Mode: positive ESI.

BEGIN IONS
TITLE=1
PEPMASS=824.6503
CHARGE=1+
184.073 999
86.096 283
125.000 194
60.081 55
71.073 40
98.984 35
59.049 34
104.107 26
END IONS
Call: ether phosphatidylcholine; PC O-40:4; C48H90NO7P; [M+H]+. tR 241 s.
Annotated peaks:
60.081 = C3H10N+
86.096 = C5H12N+
125.000 = C2H6O4P+
184.073 = C5H15NO4P+

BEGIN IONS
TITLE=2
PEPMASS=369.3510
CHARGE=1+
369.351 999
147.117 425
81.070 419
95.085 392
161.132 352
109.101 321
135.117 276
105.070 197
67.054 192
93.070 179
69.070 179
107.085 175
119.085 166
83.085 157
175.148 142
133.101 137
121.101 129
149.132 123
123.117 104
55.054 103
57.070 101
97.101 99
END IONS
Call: The ion is C27H45+. Class: Steroids and steroid derivatives. tR 243 s.
Annotated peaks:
55.054 = C4H7+
57.070 = C4H9+
67.054 = C5H7+
69.070 = C5H9+
81.070 = C6H9+
83.085 = C6H11+
93.070 = C7H9+
95.085 = C7H11+
97.101 = C7H13+
105.070 = C8H9+
107.085 = C8H11+
109.101 = C8H13+
119.085 = C9H11+
121.101 = C9H13+
123.117 = C9H15+
133.101 = C10H13+
135.117 = C10H15+
147.117 = C11H15+
149.132 = C11H17+
161.132 = C12H17+
175.148 = C13H19+ (C14H26 lost)
369.351 = C27H45+ precursor

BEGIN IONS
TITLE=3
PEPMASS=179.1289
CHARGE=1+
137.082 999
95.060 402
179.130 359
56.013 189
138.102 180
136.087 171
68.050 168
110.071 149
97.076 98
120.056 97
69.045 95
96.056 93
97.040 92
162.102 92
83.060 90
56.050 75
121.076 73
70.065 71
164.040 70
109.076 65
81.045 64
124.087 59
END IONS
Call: The ion is C9H15N4+. tR 245 s.
Annotated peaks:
56.050 = C3H6N+ (C6H9N3 lost)
68.050 = C4H6N+ (C5H9N3 lost)
69.045 = C3H5N2+ (C6H10N2 lost)
70.065 = C4H8N+ (C5H7N3 lost)
81.045 = C4H5N2+ (C5H10N2 lost)
83.060 = C4H7N2+ (C5H8N2 lost)
95.060 = C5H7N2+ (C4H8N2 lost)
96.056 = C4H6N3+ (C5H9N lost)
97.076 = C5H9N2+ (C4H6N2 lost)
109.076 = C6H9N2+ (C3H6N2 lost)
110.071 = C5H8N3+ (C4H7N lost)
120.056 = C6H6N3+ (C3H9N lost)
121.076 = C7H9N2+ (C2H6N2 lost)
124.087 = C6H10N3+ (C3H5N lost)
136.087 = C7H10N3+ (C2H5N lost)
137.082 = C6H9N4+ (C3H6 lost)
138.102 = C7H12N3+ (C2H3N lost)
162.102 = C9H12N3+ (NH3 lost)
179.130 = C9H15N4+ precursor

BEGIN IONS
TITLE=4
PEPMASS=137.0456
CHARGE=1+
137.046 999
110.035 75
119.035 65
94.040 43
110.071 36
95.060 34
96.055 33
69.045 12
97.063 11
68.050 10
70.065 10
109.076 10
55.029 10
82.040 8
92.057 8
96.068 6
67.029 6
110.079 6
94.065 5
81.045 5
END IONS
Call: Likely formula C5H4N4O ([M+H]+, ion C5H5N4O+). tR 245 s.
Possible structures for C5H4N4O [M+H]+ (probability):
Hypoxanthine, Oc1ncnc2nc[nH]c12 (0.23)
Allopurinol, Oc1ncnc2n[nH]cc12 (0.13)
4-hydroxyimidazo[4,5-b]pyrazine, On1ccnc2ncnc1-2 (0.03)
not listed (0.61)
Annotated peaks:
55.029 = C2H3N2+ (C3H2N2O lost)
67.029 = C3H3N2+ (C2H2N2O lost)
69.045 = C3H5N2+ (C2N2O lost)
81.045 = C4H5N2+ (CN2O lost)
82.040 = C3H4N3+ (C2HNO lost)
94.040 = C4H4N3+ (HNCO lost)
110.035 = C4H4N3O+ (HCN lost)
119.035 = C5H3N4+ (H2O lost)
137.046 = C5H5N4O+ precursor

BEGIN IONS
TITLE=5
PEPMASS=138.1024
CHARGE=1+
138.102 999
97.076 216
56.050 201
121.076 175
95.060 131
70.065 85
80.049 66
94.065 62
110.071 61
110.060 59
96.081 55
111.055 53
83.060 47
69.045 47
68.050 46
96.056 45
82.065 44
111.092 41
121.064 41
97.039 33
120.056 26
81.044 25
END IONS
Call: The ion is C7H12N3+. May be an in-source fragment of scan 3. tR 248 s.
Annotated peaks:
56.050 = C3H6N+ (C4H6N2 lost)
68.050 = C4H6N+ (C3H6N2 lost)
69.045 = C3H5N2+ (C4H7N lost)
70.065 = C4H8N+ (C3H4N2 lost)
80.049 = C5H6N+ (C2H6N2 lost)
81.044 = C4H5N2+ (C3H7N lost)
82.065 = C5H8N+ (C2H4N2 lost)
83.060 = C4H7N2+ (C3H5N lost)
94.065 = C6H8N+ (CH4N2 lost)
95.060 = C5H7N2+ (C2H5N lost)
96.056 = C4H6N3+ (C3H6 lost)
96.081 = C6H10N+ (CH2N2 lost)
97.076 = C5H9N2+ (C2H3N lost)
110.071 = C5H8N3+ (C2H4 lost)
111.092 = C6H11N2+ (HCN lost)
121.076 = C7H9N2+ (NH3 lost)
138.102 = C7H12N3+ precursor

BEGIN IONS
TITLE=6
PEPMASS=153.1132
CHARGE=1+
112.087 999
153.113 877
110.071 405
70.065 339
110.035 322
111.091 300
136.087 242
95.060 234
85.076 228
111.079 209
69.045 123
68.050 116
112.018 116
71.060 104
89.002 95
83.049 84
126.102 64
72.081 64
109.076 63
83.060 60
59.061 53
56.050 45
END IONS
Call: The ion is C7H13N4+. tR 249 s.
Annotated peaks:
56.050 = C3H6N+ (C4H7N3 lost)
59.061 = C2H7N2+ (C5H6N2 lost)
68.050 = C4H6N+ (C3H7N3 lost)
69.045 = C3H5N2+ (C4H8N2 lost)
70.065 = C4H8N+ (C3H5N3 lost)
71.060 = C3H7N2+ (C4H6N2 lost)
72.081 = C4H10N+ (C3H3N3 lost)
83.060 = C4H7N2+ (C3H6N2 lost)
85.076 = C4H9N2+ (C3H4N2 lost)
95.060 = C5H7N2+ (C2H6N2 lost)
109.076 = C6H9N2+ (CH4N2 lost)
110.071 = C5H8N3+ (C2H5N lost)
111.091 = C6H11N2+ (CH2N2 lost)
112.087 = C5H10N3+ (C2H3N lost)
126.102 = C6H12N3+ (HCN lost)
136.087 = C7H10N3+ (NH3 lost)
153.113 = C7H13N4+ precursor

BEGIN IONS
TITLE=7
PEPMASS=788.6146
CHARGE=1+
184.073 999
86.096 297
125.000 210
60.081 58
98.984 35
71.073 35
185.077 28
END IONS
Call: phosphatidylcholine; PC 36:1; C44H86NO8P; [M+H]+. Only the total of carbons and double bonds is known. tR 249 s.
Annotated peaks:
60.081 = C3H10N+
86.096 = C5H12N+
125.000 = C2H6O4P+
184.073 = C5H15NO4P+

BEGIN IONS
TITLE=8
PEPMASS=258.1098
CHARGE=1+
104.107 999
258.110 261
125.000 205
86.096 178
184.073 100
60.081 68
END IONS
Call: The ion is C8H21NO6P+. tR 250 s.
Annotated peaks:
60.081 = C3H10N+ (C5H11O6P lost)
86.096 = C5H12N+ (C3H9O6P lost)
104.107 = C5H14NO+ (C3H7O5P lost)
125.000 = C2H6O4P+ (C6H15NO2 lost)
184.073 = C5H15NO4P+ (C3H6O2 lost)
258.110 = C8H21NO6P+ precursor

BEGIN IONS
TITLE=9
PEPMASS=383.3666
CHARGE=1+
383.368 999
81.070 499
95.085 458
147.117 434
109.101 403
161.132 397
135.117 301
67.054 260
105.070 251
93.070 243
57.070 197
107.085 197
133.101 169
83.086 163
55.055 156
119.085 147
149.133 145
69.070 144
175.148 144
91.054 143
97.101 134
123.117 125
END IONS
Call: The ion is C28H47+. tR 251 s.
Annotated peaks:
55.055 = C4H7+
57.070 = C4H9+
67.054 = C5H7+
69.070 = C5H9+
81.070 = C6H9+
83.086 = C6H11+
91.054 = C7H7+
93.070 = C7H9+
95.085 = C7H11+
97.101 = C7H13+
105.070 = C8H9+
107.085 = C8H11+
109.101 = C8H13+
119.085 = C9H11+
123.117 = C9H15+
133.101 = C10H13+
135.117 = C10H15+
147.117 = C11H15+
149.133 = C11H17+
161.132 = C12H17+
175.148 = C13H19+
383.368 = C28H47+ precursor

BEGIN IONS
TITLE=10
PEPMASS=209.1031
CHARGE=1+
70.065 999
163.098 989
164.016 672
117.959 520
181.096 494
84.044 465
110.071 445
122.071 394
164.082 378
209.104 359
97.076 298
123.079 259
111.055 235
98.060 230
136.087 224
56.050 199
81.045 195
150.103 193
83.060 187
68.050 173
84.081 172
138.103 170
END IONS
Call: The ion is C9H13N4O2+. tR 252 s.
Possible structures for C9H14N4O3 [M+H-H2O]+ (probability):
Carnosine, NCCC(=O)NC(Cc1cnc[nH]1)C(=O)O (0.22)
not listed (0.78)
Annotated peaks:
56.050 = C3H6N+ (C6H7N3O2 lost)
68.050 = C4H6N+ (C5H7N3O2 lost)
70.065 = C4H8N+ (C5H5N3O2 lost)
81.045 = C4H5N2+ (C5H8N2O2 lost)
83.060 = C4H7N2+ (C5H6N2O2 lost)
84.044 = C4H6NO+ (C5H7N3O lost)
84.081 = C5H10N+ (C4H3N3O2 lost)
97.076 = C5H9N2+ (C4H4N2O2 lost)
98.060 = C5H8NO+ (C4H5N3O lost)
110.071 = C5H8N3+ (C4H5NO2 lost)
111.055 = C5H7N2O+ (C4H6N2O lost)
122.071 = C6H8N3+ (C3H5NO2 lost)
123.079 = C6H9N3+•
136.087 = C7H10N3+ (C2H3NO2 lost)
138.103 = C7H12N3+ (C2HNO2 lost)
150.103 = C8H12N3+ (CHNO2 lost)
163.098 = C8H11N4+ (CH2O2 lost)
164.082 = C8H10N3O+ (CH3NO lost)
209.104 = C9H13N4O2+ precursor

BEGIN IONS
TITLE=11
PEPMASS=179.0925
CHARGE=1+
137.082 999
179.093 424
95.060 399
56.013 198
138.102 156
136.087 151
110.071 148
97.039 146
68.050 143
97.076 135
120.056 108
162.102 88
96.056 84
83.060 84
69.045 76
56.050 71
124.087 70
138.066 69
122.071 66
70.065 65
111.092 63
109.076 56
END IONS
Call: The ion is C8H11N4O+. tR 252 s.
Annotated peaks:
56.013 = C2H2NO+ (C6H9N3 lost)
56.050 = C3H6N+ (C5H5N3O lost)
68.050 = C4H6N+ (C4H5N3O lost)
69.045 = C3H5N2+ (C5H6N2O lost)
70.065 = C4H8N+ (C4H3N3O lost)
83.060 = C4H7N2+ (C4H4N2O lost)
95.060 = C5H7N2+ (C3H4N2O lost)
96.056 = C4H6N3+ (C4H5NO lost)
97.039 = C4H5N2O+ (C4H6N2 lost)
97.076 = C5H9N2+ (C3H2N2O lost)
109.076 = C6H9N2+ (C2H2N2O lost)
110.071 = C5H8N3+ (C3H3NO lost)
111.092 = C6H11N2+ (C2N2O lost)
120.056 = C6H6N3+ (C2H5NO lost)
122.071 = C6H8N3+ (C2H3NO lost)
124.087 = C6H10N3+ (C2HNO lost)
136.087 = C7H10N3+ (HNCO lost)
137.082 = C6H9N4+ (C2H2O lost)
138.066 = C6H8N3O+ (C2H3N lost)
179.093 = C8H11N4O+ precursor

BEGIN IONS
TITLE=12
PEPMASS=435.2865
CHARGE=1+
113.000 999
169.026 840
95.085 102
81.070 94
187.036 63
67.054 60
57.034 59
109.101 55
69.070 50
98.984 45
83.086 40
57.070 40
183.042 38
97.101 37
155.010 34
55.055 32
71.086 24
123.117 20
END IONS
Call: Likely formula C22H43O6P ([M+H]+, ion C22H44O6P+). tR 258 s.
Possible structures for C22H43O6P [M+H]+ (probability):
CCCCCCCCC=CCCCCCCC=COCC(O)COP(=O)(O)OC (in silico) (0.15)
not listed (0.85)
Annotated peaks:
57.034 = C3H5O+
67.054 = C5H7+
69.070 = C5H9+
81.070 = C6H9+
83.086 = C6H11+
95.085 = C7H11+
98.984 = H4O4P+
109.101 = C8H13+
113.000 = CH6O4P+
169.026 = C4H10O5P+
187.036 = C4H12O6P+

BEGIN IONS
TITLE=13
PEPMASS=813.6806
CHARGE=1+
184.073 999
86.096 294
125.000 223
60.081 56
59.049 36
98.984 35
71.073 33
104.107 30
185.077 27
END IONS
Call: SM 42:2;O2, C47H93N2O6P, [M+H]+; sphingomyelin by its class-specific fragments. tR 260 s.
Annotated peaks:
60.081 = C3H10N+
86.096 = C5H12N+
125.000 = C2H6O4P+
184.073 = C5H15NO4P+

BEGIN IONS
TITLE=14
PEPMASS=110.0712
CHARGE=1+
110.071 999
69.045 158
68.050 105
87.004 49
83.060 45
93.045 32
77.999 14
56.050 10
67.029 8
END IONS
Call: The ion is C5H8N3+. tR 260 s.
Annotated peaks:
56.050 = C3H6N+ (C2H2N2 lost)
67.029 = C3H3N2+ (C2H5N lost)
68.050 = C4H6N+ (CH2N2 lost)
69.045 = C3H5N2+ (C2H3N lost)
83.060 = C4H7N2+ (HCN lost)
93.045 = C5H5N2+ (NH3 lost)
110.071 = C5H8N3+ precursor

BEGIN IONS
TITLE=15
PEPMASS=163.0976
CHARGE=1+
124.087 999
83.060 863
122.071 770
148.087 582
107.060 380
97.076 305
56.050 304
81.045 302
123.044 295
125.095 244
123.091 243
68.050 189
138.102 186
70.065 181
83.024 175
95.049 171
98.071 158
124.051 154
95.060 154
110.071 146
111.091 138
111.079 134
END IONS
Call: The ion is C8H11N4+. tR 260 s.
Possible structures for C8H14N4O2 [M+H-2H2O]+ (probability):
Mebicar, CN1C(=O)N(C)C2C1N(C)C(=O)N2C (0.12)
CC(=NO)C(C)=NN=C(C)C(C)=NO (0.06)
not listed (0.82)
Annotated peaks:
56.050 = C3H6N+ (C5H5N3 lost)
68.050 = C4H6N+ (C4H5N3 lost)
70.065 = C4H8N+ (C4H3N3 lost)
81.045 = C4H5N2+ (C4H6N2 lost)
83.060 = C4H7N2+ (C4H4N2 lost)
95.060 = C5H7N2+ (C3H4N2 lost)
97.076 = C5H9N2+ (C3H2N2 lost)
98.071 = C4H8N3+ (C4H3N lost)
107.060 = C6H7N2+ (C2H4N2 lost)
110.071 = C5H8N3+ (C3H3N lost)
122.071 = C6H8N3+ (C2H3N lost)
123.091 = C7H11N2+ (CN2 lost)
124.087 = C6H10N3+ (C2HN lost)

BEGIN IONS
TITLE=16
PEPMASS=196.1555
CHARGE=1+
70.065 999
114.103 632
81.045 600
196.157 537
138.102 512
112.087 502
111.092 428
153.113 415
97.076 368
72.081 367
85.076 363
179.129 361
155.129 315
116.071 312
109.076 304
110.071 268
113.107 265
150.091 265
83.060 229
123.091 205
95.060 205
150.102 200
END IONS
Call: The ion is C9H18N5+. tR 261 s.
Annotated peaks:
70.065 = C4H8N+ (C5H10N4 lost)
72.081 = C4H10N+ (C5H8N4 lost)
81.045 = C4H5N2+ (C5H13N3 lost)
83.060 = C4H7N2+ (C5H11N3 lost)
85.076 = C4H9N2+ (C5H9N3 lost)
95.060 = C5H7N2+ (C4H11N3 lost)
97.076 = C5H9N2+ (C4H9N3 lost)
109.076 = C6H9N2+ (C3H9N3 lost)
110.071 = C5H8N3+ (C4H10N2 lost)
111.092 = C6H11N2+ (C3H7N3 lost)
112.087 = C5H10N3+ (C4H8N2 lost)
113.107 = C6H13N2+ (C3H5N3 lost)
114.103 = C5H12N3+ (C4H6N2 lost)
123.091 = C7H11N2+ (C2H7N3 lost)
138.102 = C7H12N3+ (C2H6N2 lost)
150.102 = C8H12N3+ (CH6N2 lost)
153.113 = C7H13N4+ (C2H5N lost)
155.129 = C7H15N4+ (C2H3N lost)
179.129 = C9H15N4+ (NH3 lost)
196.157 = C9H18N5+ precursor

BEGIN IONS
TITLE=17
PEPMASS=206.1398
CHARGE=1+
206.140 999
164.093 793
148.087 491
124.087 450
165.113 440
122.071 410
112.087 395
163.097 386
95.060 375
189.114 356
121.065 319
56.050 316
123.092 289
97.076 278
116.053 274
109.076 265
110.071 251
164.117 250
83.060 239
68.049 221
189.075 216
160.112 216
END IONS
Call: Best ion formula, uncertain: C10H16N5+. tR 261 s.
Annotated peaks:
56.050 = C3H6N+ (C7H10N4 lost)
68.049 = C4H6N+ (C6H10N4 lost)
83.060 = C4H7N2+ (C6H9N3 lost)
95.060 = C5H7N2+ (C5H9N3 lost)
97.076 = C5H9N2+ (C5H7N3 lost)
109.076 = C6H9N2+ (C4H7N3 lost)
110.071 = C5H8N3+ (C5H8N2 lost)
112.087 = C5H10N3+ (C5H6N2 lost)
122.071 = C6H8N3+ (C4H8N2 lost)
123.092 = C7H11N2+ (C3H5N3 lost)
124.087 = C6H10N3+ (C4H6N2 lost)
148.087 = C8H10N3+ (C2H6N2 lost)
163.097 = C8H11N4+ (C2H5N lost)
164.093 = C7H10N5+ (C3H6 lost)
165.113 = C8H13N4+ (C2H3N lost)
189.114 = C10H13N4+ (NH3 lost)
206.140 = C10H16N5+ precursor

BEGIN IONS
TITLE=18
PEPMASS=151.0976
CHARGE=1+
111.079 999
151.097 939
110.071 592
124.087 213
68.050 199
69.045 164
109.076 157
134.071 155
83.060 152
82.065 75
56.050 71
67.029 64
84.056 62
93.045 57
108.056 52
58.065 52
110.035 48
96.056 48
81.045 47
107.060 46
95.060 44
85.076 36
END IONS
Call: The ion is C7H11N4+. tR 261 s.
Annotated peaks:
56.050 = C3H6N+ (C4H5N3 lost)
58.065 = C3H8N+ (C4H3N3 lost)
67.029 = C3H3N2+ (C4H8N2 lost)
68.050 = C4H6N+ (C3H5N3 lost)
69.045 = C3H5N2+ (C4H6N2 lost)
81.045 = C4H5N2+ (C3H6N2 lost)
82.065 = C5H8N+ (C2H3N3 lost)
83.060 = C4H7N2+ (C3H4N2 lost)
84.056 = C3H6N3+ (C4H5N lost)
93.045 = C5H5N2+ (C2H6N2 lost)
95.060 = C5H7N2+ (C2H4N2 lost)
96.056 = C4H6N3+ (C3H5N lost)
107.060 = C6H7N2+ (CH4N2 lost)
108.056 = C5H6N3+ (C2H5N lost)
109.076 = C6H9N2+ (CH2N2 lost)
110.071 = C5H8N3+ (C2H3N lost)
124.087 = C6H10N3+ (HCN lost)
134.071 = C7H8N3+ (NH3 lost)
151.097 = C7H11N4+ precursor

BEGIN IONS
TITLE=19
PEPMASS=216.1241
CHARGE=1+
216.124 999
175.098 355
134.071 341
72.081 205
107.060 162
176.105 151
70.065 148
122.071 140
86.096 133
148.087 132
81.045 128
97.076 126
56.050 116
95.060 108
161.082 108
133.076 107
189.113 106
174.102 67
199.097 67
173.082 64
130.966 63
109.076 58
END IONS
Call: The ion is C11H14N5+. tR 264 s.
Annotated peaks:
56.050 = C3H6N+ (C8H8N4 lost)
70.065 = C4H8N+ (C7H6N4 lost)
72.081 = C4H10N+ (C7H4N4 lost)
81.045 = C4H5N2+ (C7H9N3 lost)
95.060 = C5H7N2+ (C6H7N3 lost)
97.076 = C5H9N2+ (C6H5N3 lost)
107.060 = C6H7N2+ (C5H7N3 lost)
109.076 = C6H9N2+ (C5H5N3 lost)
122.071 = C6H8N3+ (C5H6N2 lost)
133.076 = C8H9N2+ (C3H5N3 lost)
134.071 = C7H8N3+ (C4H6N2 lost)
148.087 = C8H10N3+ (C3H4N2 lost)
161.082 = C8H9N4+ (C3H5N lost)
173.082 = C9H9N4+ (C2H5N lost)
174.102 = C10H12N3+ (CH2N2 lost)
175.098 = C9H11N4+ (C2H3N lost)
176.105 = C9H12N4+•
189.113 = C10H13N4+ (HCN lost)
199.097 = C11H11N4+ (NH3 lost)
216.124 = C11H14N5+ precursor

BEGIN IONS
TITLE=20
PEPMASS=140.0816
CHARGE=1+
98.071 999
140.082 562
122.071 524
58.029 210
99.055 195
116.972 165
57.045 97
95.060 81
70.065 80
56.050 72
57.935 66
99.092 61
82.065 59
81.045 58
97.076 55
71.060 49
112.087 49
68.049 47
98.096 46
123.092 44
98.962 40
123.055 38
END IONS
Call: Likely formula C6H9N3O ([M+H]+, ion C6H10N3O+). tR 269 s.
Annotated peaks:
56.050 = C3H6N+ (C3H4N2O lost)
57.045 = C2H5N2+ (C4H5NO lost)
58.029 = C2H4NO+ (C4H6N2 lost)
68.049 = C4H6N+ (C2H4N2O lost)
70.065 = C4H8N+ (C2H2N2O lost)
71.060 = C3H7N2+ (C3H3NO lost)
81.045 = C4H5N2+ (C2H5NO lost)
82.065 = C5H8N+ (CH2N2O lost)
95.060 = C5H7N2+ (CH3NO lost)
97.076 = C5H9N2+ (HNCO lost)
98.071 = C4H8N3+ (C2H2O lost)
99.055 = C4H7N2O+ (C2H3N lost)
112.087 = C5H10N3+ (CO lost)
122.071 = C6H8N3+ (H2O lost)
140.082 = C6H10N3O+ precursor

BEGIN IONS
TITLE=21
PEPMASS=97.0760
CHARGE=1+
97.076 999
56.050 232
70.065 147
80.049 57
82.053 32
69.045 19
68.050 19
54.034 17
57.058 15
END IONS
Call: The ion is C5H9N2+. tR 273 s.
Annotated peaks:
54.034 = C3H4N+ (C2H5N lost)
56.050 = C3H6N+ (C2H3N lost)
68.050 = C4H6N+ (CH3N lost)
69.045 = C3H5N2+ (C2H4 lost)
70.065 = C4H8N+ (HCN lost)
80.049 = C5H6N+ (NH3 lost)
97.076 = C5H9N2+ precursor

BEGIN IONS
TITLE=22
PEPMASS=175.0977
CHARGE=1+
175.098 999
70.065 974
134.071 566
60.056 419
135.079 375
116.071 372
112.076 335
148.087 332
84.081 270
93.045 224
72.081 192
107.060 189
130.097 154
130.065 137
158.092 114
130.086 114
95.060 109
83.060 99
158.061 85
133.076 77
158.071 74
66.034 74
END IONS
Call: The ion is C9H11N4+. tR 273 s.
Annotated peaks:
66.034 = C4H4N+ (C5H7N3 lost)
70.065 = C4H8N+ (C5H3N3 lost)
83.060 = C4H7N2+ (C5H4N2 lost)
93.045 = C5H5N2+ (C4H6N2 lost)
95.060 = C5H7N2+ (C4H4N2 lost)
107.060 = C6H7N2+ (C3H4N2 lost)
133.076 = C8H9N2+ (CH2N2 lost)
134.071 = C7H8N3+ (C2H3N lost)
135.079 = C7H9N3+•
148.087 = C8H10N3+ (HCN lost)
158.071 = C9H8N3+ (NH3 lost)
175.098 = C9H11N4+ precursor

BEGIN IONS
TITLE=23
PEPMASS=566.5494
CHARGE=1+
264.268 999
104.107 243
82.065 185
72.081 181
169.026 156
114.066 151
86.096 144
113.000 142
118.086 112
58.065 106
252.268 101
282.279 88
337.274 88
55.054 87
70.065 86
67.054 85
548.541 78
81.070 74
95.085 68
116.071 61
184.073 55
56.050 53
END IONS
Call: Head-group and chain ions give ceramide: Cer 18:1;O2/18:0, C36H71NO3, [M+H]+. tR 275 s.
Annotated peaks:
55.054 = C4H7+
56.050 = C3H6N+
58.065 = C3H8N+
67.054 = C5H7+
70.065 = C4H8N+
72.081 = C4H10N+
81.070 = C6H9+
82.065 = C5H8N+
95.085 = C7H11+
116.071 = C5H10NO2+
118.086 = C5H12NO2+
252.268 = C17H34N+
264.268 = C18H34N+
282.279 = C18H36NO+
548.541 = C36H70NO2+ (H2O lost)

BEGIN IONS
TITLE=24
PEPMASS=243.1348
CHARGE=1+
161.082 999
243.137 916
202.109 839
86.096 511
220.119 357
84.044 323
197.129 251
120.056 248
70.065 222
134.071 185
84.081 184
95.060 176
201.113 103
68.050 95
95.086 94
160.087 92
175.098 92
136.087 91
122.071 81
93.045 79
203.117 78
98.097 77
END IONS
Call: The ion is C12H15N6+. This ion alone may not settle the call. tR 277 s.
Annotated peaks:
68.050 = C4H6N+ (C8H9N5 lost)
70.065 = C4H8N+ (C8H7N5 lost)
84.081 = C5H10N+ (C7H5N5 lost)
93.045 = C5H5N2+ (C7H10N4 lost)
95.060 = C5H7N2+ (C7H8N4 lost)
95.086 = C7H11+ (C5H4N6 lost)
98.097 = C6H12N+ (C6H3N5 lost)
120.056 = C6H6N3+ (C6H9N3 lost)
122.071 = C6H8N3+ (C6H7N3 lost)
134.071 = C7H8N3+ (C5H7N3 lost)
136.087 = C7H10N3+ (C5H5N3 lost)
160.087 = C9H10N3+ (C3H5N3 lost)
161.082 = C8H9N4+ (C4H6N2 lost)
175.098 = C9H11N4+ (C3H4N2 lost)
201.113 = C11H13N4+ (CH2N2 lost)
202.109 = C10H12N5+ (C2H3N lost)
243.137 = C12H15N6+ precursor

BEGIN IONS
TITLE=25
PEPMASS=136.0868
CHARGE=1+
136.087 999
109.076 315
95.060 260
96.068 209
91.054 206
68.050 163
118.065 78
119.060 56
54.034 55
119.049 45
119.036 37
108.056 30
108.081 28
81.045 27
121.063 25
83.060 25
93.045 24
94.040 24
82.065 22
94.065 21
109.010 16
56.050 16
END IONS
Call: The ion is C7H10N3+. tR 281 s.
Annotated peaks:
54.034 = C3H4N+ (C4H6N2 lost)
56.050 = C3H6N+ (C4H4N2 lost)
68.050 = C4H6N+ (C3H4N2 lost)
81.045 = C4H5N2+ (C3H5N lost)
82.065 = C5H8N+ (C2H2N2 lost)
83.060 = C4H7N2+ (C3H3N lost)
93.045 = C5H5N2+ (C2H5N lost)
94.040 = C4H4N3+ (C3H6 lost)
94.065 = C6H8N+ (CH2N2 lost)
95.060 = C5H7N2+ (C2H3N lost)
108.056 = C5H6N3+ (C2H4 lost)
109.076 = C6H9N2+ (HCN lost)
119.060 = C7H7N2+ (NH3 lost)
136.087 = C7H10N3+ precursor

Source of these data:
Organism: Mus musculus
Mass spectrometer: Q Exactive
Material: small intestine tissue
Time: 12 days post infection
Method: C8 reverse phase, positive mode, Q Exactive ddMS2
Setting: jejunum
Distance from anus: 35 cm
Treatment: Trypanosoma cruzi infection
Health: Chagas disease
Study: Mice GIMap Small-Intestine Positive
Repository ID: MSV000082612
